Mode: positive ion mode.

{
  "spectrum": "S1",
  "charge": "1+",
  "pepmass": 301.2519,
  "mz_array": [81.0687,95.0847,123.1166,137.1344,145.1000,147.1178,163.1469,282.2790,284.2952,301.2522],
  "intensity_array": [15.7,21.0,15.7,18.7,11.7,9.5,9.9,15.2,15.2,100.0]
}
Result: Ion formula C21H33O+; adduct and structure open. tR 6.0 min.
Candidates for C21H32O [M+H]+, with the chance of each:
  Allylestrenol, C=CCC1(O)CCC2C3CCC4=CCCCC4C3CCC21C, p=26%
  not listed, p=74%
Peak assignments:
  81.0687 C6H9+
  95.0847 C7H11+
  123.1166 C9H15+ (C12H18O lost)
  145.1000 C11H13+ (C10H20O lost)
  163.1469 C12H19+ (C9H14O lost)
  301.2522 C21H33O+ precursor

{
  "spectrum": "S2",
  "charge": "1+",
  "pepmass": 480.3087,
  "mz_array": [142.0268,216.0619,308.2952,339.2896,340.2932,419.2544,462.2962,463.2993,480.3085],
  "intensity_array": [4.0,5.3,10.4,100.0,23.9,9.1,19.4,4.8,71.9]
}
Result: LPE 18:1, C23H46NO7P, [M+H]+; lysophosphatidylethanolamine by its class-specific fragments. tR 6.0 min.
Peak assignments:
  142.0268 C2H9NO4P+
  216.0619 C5H15NO6P+
  308.2952 C20H38NO+ (C3H9O6P lost)
  339.2896 C21H39O3+ (C2H8NO4P lost)
  419.2544 C21H40O6P+ (C2H7NO lost)
  462.2962 C23H45NO6P+ (H2O lost)
  480.3085 C23H47NO7P+ precursor

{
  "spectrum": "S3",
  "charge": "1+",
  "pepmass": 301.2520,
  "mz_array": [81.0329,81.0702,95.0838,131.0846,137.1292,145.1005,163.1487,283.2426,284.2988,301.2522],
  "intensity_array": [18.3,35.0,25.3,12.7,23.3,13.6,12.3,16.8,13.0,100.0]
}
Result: Ion formula C21H33O+; adduct and structure open. tR 6.0 min.
Candidates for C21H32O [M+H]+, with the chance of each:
  Allylestrenol, C=CCC1(O)CCC2C3CCC4=CCCCC4C3CCC21C, p=26%
  17-Ethynyl-5alpha-androstan-17beta-ol, C#CC1(O)CCC2C3CCC4CCCCC4(C)C3CCC21C, p=12%
  CC1(C)CCCC2(C)C1CCC13CC4(CCCC41)C(=O)CC23, p=8%
  CC=CC1(C)C(=CC=O)CCC2C1CCC1(C)C(C)CCC21, p=6%
  not listed, p=48%
Peak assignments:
  81.0329 C5H5O+
  81.0702 C6H9+
  131.0846 C10H11+ (C11H22O lost)
  145.1005 C11H13+ (C10H20O lost)
  283.2426 C21H31+ (H2O lost)
  301.2522 C21H33O+ precursor

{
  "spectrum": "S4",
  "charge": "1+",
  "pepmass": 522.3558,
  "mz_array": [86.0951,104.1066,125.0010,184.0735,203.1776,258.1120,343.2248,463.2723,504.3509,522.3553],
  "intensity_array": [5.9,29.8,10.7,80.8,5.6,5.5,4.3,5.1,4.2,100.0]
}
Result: Lipid: LPC 18:1 (C26H52NO7P, [M+H]+). The chain is known only by its carbons and double bonds. tR 6.0 min.
Peak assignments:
  86.0951 C5H12N+
  104.1066 C5H14NO+
  184.0735 C5H15NO4P+
  203.1776 C15H23+
  343.2248 C15H36O6P+ (C11H17NO lost)
  522.3553 C26H53NO7P+ precursor

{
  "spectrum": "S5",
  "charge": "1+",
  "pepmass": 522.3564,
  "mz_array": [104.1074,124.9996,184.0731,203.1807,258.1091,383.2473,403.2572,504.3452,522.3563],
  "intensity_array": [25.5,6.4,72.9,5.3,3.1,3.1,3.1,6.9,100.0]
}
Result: Lipid: LPC 18:1 (C26H52NO7P, [M+H]+). tR 6.1 min.
Peak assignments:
  104.1074 C5H14NO+
  124.9996 C2H6O4P+
  184.0731 C5H15NO4P+
  258.1091 C8H21NO6P+
  403.2572 C21H40O5P+ (C5H13NO2 lost)
  504.3452 C26H51NO6P+ (H2O lost)
  522.3563 C26H53NO7P+ precursor

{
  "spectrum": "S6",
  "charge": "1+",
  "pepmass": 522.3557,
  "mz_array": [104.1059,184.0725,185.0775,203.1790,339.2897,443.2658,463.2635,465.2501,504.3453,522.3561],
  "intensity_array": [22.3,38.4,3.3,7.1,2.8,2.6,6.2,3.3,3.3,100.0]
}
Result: Fragments are those of a lysophosphatidylcholine. Mass fits LPC 18:1, C26H52NO7P, as [M+H]+. tR 6.1 min.
Peak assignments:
  104.1059 C5H14NO+
  184.0725 C5H15NO4P+
  203.1790 C15H23+
  339.2897 C21H39O3+ (C5H14NO4P lost)
  504.3453 C26H51NO6P+ (H2O lost)
  522.3561 C26H53NO7P+ precursor

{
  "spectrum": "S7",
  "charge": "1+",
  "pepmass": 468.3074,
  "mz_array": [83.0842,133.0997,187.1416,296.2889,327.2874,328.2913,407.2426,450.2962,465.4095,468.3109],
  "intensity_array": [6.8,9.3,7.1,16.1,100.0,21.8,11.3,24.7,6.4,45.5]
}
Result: [M+H]+ of LPE 17:0, C22H46NO7P (rule-based lipid annotation). tR 6.1 min.
Peak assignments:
  83.0842 C6H11+
  133.0997 C10H13+
  327.2874 C20H39O3+ (C2H8NO4P lost)
  450.2962 C22H45NO6P+ (H2O lost)
  468.3109 C22H47NO7P+ precursor

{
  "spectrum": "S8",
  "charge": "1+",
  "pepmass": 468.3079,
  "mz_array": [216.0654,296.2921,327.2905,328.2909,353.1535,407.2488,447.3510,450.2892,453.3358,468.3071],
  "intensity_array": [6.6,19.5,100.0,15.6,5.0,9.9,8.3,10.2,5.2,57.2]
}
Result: Level 3: LPE 17:0 | C22H46NO7P | [M+H]+. tR 6.1 min.
Peak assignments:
  296.2921 C19H38NO+ (C3H9O6P lost)
  468.3071 C22H47NO7P+ precursor

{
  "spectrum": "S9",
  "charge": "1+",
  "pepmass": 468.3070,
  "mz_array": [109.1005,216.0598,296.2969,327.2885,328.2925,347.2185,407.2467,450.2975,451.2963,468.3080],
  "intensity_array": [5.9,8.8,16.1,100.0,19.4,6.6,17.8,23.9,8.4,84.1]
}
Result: [M+H]+ of LPE 17:0, C22H46NO7P (rule-based lipid annotation). Branching and the place of the chain on the backbone are not determined. tR 6.1 min.
Peak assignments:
  109.1005 C8H13+
  327.2885 C20H39O3+ (C2H8NO4P lost)
  450.2975 C22H45NO6P+ (H2O lost)
  468.3080 C22H47NO7P+ precursor

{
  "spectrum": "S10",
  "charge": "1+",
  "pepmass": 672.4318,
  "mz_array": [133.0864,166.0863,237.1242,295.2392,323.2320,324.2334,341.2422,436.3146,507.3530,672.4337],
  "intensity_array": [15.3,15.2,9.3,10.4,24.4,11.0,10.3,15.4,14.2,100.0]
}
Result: Likely formula C36H57N5O7 ([M+H]+, ion C36H58N5O7+). tR 6.2 min.
Peak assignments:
  166.0863 C9H12NO2+
  237.1242 C15H15N3+•
  295.2392 C22H31+
  323.2320 C18H31N2O3+
  341.2422 C18H33N2O4+
  436.3146 C24H42N3O4+

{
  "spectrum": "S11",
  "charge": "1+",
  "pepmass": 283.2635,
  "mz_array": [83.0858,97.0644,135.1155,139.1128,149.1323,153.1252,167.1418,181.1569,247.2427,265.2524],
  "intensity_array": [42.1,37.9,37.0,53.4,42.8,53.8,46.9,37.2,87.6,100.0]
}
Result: Ion formula C18H35O2+; adduct and structure open. tR 6.5 min.
Peak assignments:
  83.0858 C6H11+
  97.0644 C6H9O+ (C12H26O lost)
  135.1155 C10H15+ (C8H20O2 lost)
  149.1323 C11H17+ (C7H18O2 lost)
  167.1418 C11H19O+ (C7H16O lost)
  181.1569 C12H21O+ (C6H14O lost)
  265.2524 C18H33O+ (H2O lost)

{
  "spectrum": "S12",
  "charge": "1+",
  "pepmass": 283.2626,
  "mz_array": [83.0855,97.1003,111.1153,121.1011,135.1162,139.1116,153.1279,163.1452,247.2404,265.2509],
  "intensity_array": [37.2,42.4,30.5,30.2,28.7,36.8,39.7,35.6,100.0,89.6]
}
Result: Ion formula C18H35O2+; adduct and structure open. tR 6.5 min.
Peak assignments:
  83.0855 C6H11+
  97.1003 C7H13+ (C11H22O2 lost)
  121.1011 C9H13+ (C9H22O2 lost)
  135.1162 C10H15+ (C8H20O2 lost)
  139.1116 C9H15O+ (C9H20O lost)
  247.2404 C18H31+ (2 H2O lost)
  265.2509 C18H33O+ (H2O lost)

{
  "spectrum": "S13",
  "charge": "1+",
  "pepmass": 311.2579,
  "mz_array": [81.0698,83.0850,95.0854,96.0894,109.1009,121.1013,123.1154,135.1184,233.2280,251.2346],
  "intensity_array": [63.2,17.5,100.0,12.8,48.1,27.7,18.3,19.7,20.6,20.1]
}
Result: Ion formula C19H35O3+; adduct and structure open. Likely class: Fatty Acyls. tR 6.5 min.
Peak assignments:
  81.0698 C6H9+
  83.0850 C6H11+
  95.0854 C7H11+
  109.1009 C8H13+
  121.1013 C9H13+ (C10H22O3 lost)
  123.1154 C9H15+ (C10H20O3 lost)
  251.2346 C17H31O+ (C2H4O2 lost)

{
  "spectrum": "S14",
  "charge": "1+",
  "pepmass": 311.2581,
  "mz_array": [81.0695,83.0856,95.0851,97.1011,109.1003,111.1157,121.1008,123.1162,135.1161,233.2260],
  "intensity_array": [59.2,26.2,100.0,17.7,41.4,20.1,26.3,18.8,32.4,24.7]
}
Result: Ion formula C19H35O3+; adduct and structure open. Likely class: Fatty Acyls. tR 6.5 min.
Peak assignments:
  81.0695 C6H9+
  83.0856 C6H11+
  95.0851 C7H11+
  97.1011 C7H13+
  109.1003 C8H13+
  111.1157 C8H15+
  121.1008 C9H13+ (C10H22O3 lost)
  123.1162 C9H15+ (C10H20O3 lost)
  135.1161 C10H15+ (C9H20O3 lost)
  233.2260 C17H29+ (C2H6O3 lost)

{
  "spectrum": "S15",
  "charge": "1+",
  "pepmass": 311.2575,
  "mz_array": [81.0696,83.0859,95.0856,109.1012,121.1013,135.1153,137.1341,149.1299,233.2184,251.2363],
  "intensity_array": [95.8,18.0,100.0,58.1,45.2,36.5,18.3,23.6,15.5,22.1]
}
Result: Ion formula C19H35O3+; adduct and structure open. Likely class: Fatty Acyls. tR 6.6 min.
Peak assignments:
  81.0696 C6H9+
  83.0859 C6H11+
  95.0856 C7H11+
  109.1012 C8H13+
  121.1013 C9H13+ (C10H22O3 lost)
  135.1153 C10H15+ (C9H20O3 lost)
  251.2363 C17H31O+ (C2H4O2 lost)

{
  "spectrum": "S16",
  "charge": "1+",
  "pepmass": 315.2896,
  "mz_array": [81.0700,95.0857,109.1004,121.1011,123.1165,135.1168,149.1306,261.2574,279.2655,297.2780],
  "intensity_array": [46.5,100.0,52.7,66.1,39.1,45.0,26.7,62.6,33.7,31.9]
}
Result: Likely formula C19H38O3 ([M+H]+, ion C19H39O3+). tR 6.6 min.
Peak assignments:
  81.0700 C6H9+
  95.0857 C7H11+
  109.1004 C8H13+
  121.1011 C9H13+ (C10H26O3 lost)
  123.1165 C9H15+ (C10H24O3 lost)
  135.1168 C10H15+ (C9H24O3 lost)
  261.2574 C19H33+ (3 H2O lost)
  279.2655 C19H35O+ (2 H2O lost)
  297.2780 C19H37O2+ (H2O lost)

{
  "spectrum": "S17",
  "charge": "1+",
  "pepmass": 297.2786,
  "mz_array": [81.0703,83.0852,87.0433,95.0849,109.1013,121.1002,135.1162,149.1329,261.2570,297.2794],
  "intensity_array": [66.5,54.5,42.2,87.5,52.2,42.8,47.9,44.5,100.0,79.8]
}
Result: Ion formula C19H37O2+; adduct and structure open. tR 6.6 min.
Peak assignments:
  81.0703 C6H9+
  83.0852 C6H11+
  87.0433 C4H7O2+
  95.0849 C7H11+
  109.1013 C8H13+ (C11H24O2 lost)
  121.1002 C9H13+ (C10H24O2 lost)
  135.1162 C10H15+ (C9H22O2 lost)
  149.1329 C11H17+ (C8H20O2 lost)
  261.2570 C19H33+ (2 H2O lost)
  297.2794 C19H37O2+ precursor

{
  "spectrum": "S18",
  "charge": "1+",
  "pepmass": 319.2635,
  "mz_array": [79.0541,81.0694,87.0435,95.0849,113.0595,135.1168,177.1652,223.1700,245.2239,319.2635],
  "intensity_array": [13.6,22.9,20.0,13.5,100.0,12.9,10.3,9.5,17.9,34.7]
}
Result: Ion formula C21H35O2+; adduct and structure open. tR 6.6 min.
Peak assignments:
  79.0541 C6H7+
  81.0694 C6H9+
  87.0435 C4H7O2+
  95.0849 C7H11+
  113.0595 C6H9O2+
  135.1168 C10H15+ (C11H20O2 lost)
  245.2239 C18H29+ (C3H6O2 lost)
  319.2635 C21H35O2+ precursor

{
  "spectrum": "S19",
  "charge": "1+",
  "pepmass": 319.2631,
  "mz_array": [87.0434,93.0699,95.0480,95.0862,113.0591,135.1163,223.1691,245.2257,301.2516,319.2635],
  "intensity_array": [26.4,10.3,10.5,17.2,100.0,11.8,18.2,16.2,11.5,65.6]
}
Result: Ion formula C21H35O2+; adduct and structure open. tR 6.6 min.
Peak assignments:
  87.0434 C4H7O2+
  93.0699 C7H9+
  95.0480 C6H7O+
  95.0862 C7H11+
  113.0591 C6H9O2+
  135.1163 C10H15+ (C11H20O2 lost)
  223.1691 C14H23O2+ (C7H12 lost)
  245.2257 C18H29+ (C3H6O2 lost)
  301.2516 C21H33O+ (H2O lost)
  319.2635 C21H35O2+ precursor

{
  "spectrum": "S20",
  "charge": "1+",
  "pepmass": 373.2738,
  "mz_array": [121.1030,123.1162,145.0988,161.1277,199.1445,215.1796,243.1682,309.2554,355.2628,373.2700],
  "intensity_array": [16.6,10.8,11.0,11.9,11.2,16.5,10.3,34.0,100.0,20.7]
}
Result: Ion formula C24H37O3+; adduct and structure open. Likely class: Steroids and steroid derivatives. tR 6.6 min.
Peak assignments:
  123.1162 C9H15+
  215.1796 C16H23+ (C8H14O3 lost)
  309.2554 C23H33+ (CH2O2 + H2O lost)
  355.2628 C24H35O2+ (H2O lost)
  373.2700 C24H37O3+ precursor

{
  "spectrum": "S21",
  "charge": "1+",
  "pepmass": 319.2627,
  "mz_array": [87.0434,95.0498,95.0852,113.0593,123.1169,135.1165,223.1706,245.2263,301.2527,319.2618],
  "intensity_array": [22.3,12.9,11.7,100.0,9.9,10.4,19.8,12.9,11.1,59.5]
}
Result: Ion formula C21H35O2+; adduct and structure open. tR 6.6 min.
Peak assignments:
  87.0434 C4H7O2+
  95.0498 C6H7O+
  95.0852 C7H11+
  113.0593 C6H9O2+
  123.1169 C9H15+ (C12H20O2 lost)
  135.1165 C10H15+ (C11H20O2 lost)
  245.2263 C18H29+ (C3H6O2 lost)
  301.2527 C21H33O+ (H2O lost)
  319.2618 C21H35O2+ precursor

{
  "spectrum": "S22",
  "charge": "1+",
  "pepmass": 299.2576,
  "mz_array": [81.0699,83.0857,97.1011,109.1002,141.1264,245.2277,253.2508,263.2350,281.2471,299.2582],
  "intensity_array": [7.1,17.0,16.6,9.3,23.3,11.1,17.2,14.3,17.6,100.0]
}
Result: Likely formula C18H34O3 ([M+H]+, ion C18H35O3+). tR 6.7 min.
Candidates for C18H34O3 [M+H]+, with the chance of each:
  10-Oxooctadecanoic acid, CCCCCCCCC(=O)CCCCCCCCC(=O)O, p=26%
  FA 18:1+1O, CCCCCCCCC1OC1CCCCCCCC(=O)O, p=5%
  not listed, p=69%
Peak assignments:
  81.0699 C6H9+
  83.0857 C6H11+
  97.1011 C7H13+
  109.1002 C8H13+ (C10H22O3 lost)
  141.1264 C9H17O+ (C9H18O2 lost)
  253.2508 C17H33O+ (CH2O2 lost)
  263.2350 C18H31O+ (2 H2O lost)
  281.2471 C18H33O2+ (H2O lost)
  299.2582 C18H35O3+ precursor

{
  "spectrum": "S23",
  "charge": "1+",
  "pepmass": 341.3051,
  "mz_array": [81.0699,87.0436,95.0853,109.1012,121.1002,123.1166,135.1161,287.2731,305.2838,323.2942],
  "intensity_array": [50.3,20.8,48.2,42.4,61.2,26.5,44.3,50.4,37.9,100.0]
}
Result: Ion formula C21H41O3+; adduct and structure open. tR 6.7 min.
Peak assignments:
  81.0699 C6H9+
  87.0436 C4H7O2+
  95.0853 C7H11+
  109.1012 C8H13+
  121.1002 C9H13+
  123.1166 C9H15+
  135.1161 C10H15+
  287.2731 C21H35+ (3 H2O lost)
  305.2838 C21H37O+ (2 H2O lost)
  323.2942 C21H39O2+ (H2O lost)

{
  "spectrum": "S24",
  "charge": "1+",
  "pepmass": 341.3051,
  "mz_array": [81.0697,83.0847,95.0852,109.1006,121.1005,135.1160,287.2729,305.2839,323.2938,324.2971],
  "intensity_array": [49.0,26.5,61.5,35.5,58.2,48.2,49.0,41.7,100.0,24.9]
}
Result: Ion formula C21H41O3+; adduct and structure open. tR 6.7 min.
Peak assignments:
  81.0697 C6H9+
  83.0847 C6H11+
  95.0852 C7H11+
  109.1006 C8H13+
  121.1005 C9H13+
  135.1160 C10H15+
  287.2729 C21H35+ (3 H2O lost)
  305.2839 C21H37O+ (2 H2O lost)
  323.2938 C21H39O2+ (H2O lost)

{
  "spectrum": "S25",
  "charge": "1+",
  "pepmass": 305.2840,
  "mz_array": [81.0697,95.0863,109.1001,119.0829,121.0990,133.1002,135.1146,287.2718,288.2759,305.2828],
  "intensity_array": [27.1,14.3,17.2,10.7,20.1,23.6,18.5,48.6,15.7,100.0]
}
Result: Ion formula C21H37O+; adduct and structure open. Possibly an in-source product of S23. tR 6.7 min.
Peak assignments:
  81.0697 C6H9+
  109.1001 C8H13+ (C13H24O lost)
  133.1002 C10H13+ (C11H24O lost)
  287.2718 C21H35+ (H2O lost)
  305.2828 C21H37O+ precursor

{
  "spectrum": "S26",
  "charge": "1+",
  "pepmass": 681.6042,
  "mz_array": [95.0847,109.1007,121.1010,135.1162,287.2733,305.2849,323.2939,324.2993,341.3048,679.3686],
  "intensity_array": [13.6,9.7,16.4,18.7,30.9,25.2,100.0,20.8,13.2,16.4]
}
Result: Ion formula C42H81O6+; adduct and structure open. tR 6.7 min.
Peak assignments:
  95.0847 C7H11+
  109.1007 C8H13+
  121.1010 C9H13+
  135.1162 C10H15+
  287.2733 C21H35+
  323.2939 C21H39O2+
  341.3048 C21H41O3+

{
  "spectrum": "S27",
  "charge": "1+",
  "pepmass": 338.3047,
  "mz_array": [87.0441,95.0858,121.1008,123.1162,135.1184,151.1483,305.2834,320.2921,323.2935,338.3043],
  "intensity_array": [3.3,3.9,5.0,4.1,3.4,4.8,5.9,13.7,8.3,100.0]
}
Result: Ion formula C21H40NO2+; adduct and structure open. tR 6.8 min.
Peak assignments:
  87.0441 C4H7O2+
  95.0858 C7H11+
  121.1008 C9H13+
  123.1162 C9H15+
  151.1483 C11H19+ (C10H21NO2 lost)
  320.2921 C21H38NO+ (H2O lost)
  338.3043 C21H40NO2+ precursor

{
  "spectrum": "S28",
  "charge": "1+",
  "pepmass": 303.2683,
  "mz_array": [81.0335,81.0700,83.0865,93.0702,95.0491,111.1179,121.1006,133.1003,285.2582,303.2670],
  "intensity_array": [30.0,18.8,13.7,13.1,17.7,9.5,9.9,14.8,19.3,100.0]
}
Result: Ion formula C21H35O+; adduct and structure open. tR 6.8 min.
Candidates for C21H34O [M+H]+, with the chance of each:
  CCCCC=CCC1CC1CC#CC=CC(O)CCCCC, p=5%
  CCC1CC(=O)C2(C)C(CCC3C4CCCC4(C)CCC32)C1, p=4%
  CCC1CCC2C3CCC4CC(=O)CCC4(C)C3CCC12C, p=3%
  not listed, p=88%
Peak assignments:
  81.0335 C5H5O+
  81.0700 C6H9+
  93.0702 C7H9+
  95.0491 C6H7O+
  121.1006 C9H13+ (C12H22O lost)
  133.1003 C10H13+ (C11H22O lost)
  285.2582 C21H33+ (H2O lost)
  303.2670 C21H35O+ precursor

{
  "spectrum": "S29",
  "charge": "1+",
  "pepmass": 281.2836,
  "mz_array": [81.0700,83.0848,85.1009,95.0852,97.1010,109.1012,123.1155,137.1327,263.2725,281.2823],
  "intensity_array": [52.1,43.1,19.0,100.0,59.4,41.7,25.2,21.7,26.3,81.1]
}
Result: Ion formula C19H37O+; adduct and structure open. tR 7.0 min.
Peak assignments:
  81.0700 C6H9+
  83.0848 C6H11+ (C13H26O lost)
  85.1009 C6H13+ (C13H24O lost)
  95.0852 C7H11+ (C12H26O lost)
  97.1010 C7H13+ (C12H24O lost)
  109.1012 C8H13+ (C11H24O lost)
  123.1155 C9H15+ (C10H22O lost)
  137.1327 C10H17+ (C9H20O lost)
  263.2725 C19H35+ (H2O lost)
  281.2823 C19H37O+ precursor

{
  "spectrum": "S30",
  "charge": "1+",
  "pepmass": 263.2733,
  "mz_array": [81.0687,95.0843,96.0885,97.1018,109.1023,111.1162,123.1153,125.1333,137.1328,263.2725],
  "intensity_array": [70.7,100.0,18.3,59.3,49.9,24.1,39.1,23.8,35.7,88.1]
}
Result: Ion formula C19H35+; adduct and structure open. tR 7.0 min.
Peak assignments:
  81.0687 C6H9+ (C13H26 lost)
  95.0843 C7H11+ (C12H24 lost)
  97.1018 C7H13+ (C12H22 lost)
  111.1162 C8H15+ (C11H20 lost)
  123.1153 C9H15+ (C10H20 lost)
  137.1328 C10H17+ (C9H18 lost)
  263.2725 C19H35+ precursor

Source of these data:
Species: Homo sapiens
Instrument: maXis
Study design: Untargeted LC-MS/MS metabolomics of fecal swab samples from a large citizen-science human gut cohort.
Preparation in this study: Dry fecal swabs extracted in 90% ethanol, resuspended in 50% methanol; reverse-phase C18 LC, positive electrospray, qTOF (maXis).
Material: feces
Clinical group: unhealthy (not otherwise specified)
Extract: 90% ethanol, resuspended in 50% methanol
Title: AmericanGut3K dataset
